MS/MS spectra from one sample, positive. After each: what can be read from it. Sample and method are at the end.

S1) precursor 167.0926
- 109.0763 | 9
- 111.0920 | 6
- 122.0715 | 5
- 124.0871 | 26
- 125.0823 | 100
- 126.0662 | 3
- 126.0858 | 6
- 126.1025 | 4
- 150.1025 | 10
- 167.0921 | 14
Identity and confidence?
The ion is C7H11N4O+. Likely class: Organonitrogen compounds. (p = 0.98). Eluted at 464 s.

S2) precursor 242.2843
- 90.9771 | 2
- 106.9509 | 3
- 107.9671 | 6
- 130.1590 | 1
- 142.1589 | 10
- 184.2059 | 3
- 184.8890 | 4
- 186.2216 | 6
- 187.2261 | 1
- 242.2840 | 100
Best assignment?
The ion is C16H36N+. Likely class: Organonitrogen compounds. (p = 0.98). Eluted at 465 s.

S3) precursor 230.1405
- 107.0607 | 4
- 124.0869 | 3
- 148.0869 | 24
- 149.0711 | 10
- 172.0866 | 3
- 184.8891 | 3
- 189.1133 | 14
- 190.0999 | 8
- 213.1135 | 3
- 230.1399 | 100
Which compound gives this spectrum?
Peaks explained: 213.1135 C12H13N4+, 189.1133 C10H13N4+, 148.0869 C8H10N3+, 107.0607 C6H7N2+. The ion is C12H16N5+. (p = 0.94). Eluted at 467 s.

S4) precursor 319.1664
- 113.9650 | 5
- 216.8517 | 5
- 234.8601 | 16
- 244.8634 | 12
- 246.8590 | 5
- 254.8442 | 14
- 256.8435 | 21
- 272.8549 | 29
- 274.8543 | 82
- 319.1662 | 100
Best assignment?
No confident match or formula. Eluted at 469 s.

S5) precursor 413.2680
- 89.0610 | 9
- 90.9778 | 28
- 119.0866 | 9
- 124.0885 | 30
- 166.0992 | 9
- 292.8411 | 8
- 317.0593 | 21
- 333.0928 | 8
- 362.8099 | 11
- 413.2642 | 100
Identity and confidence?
Unassigned. Eluted at 469 s.

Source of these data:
Source: Homo sapiens
Instrument: Q Exactive
Preparation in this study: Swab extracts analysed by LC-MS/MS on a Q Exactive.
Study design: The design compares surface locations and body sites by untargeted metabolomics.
Material: skin swab
Project: MS Human habitat Group 3
MassIVE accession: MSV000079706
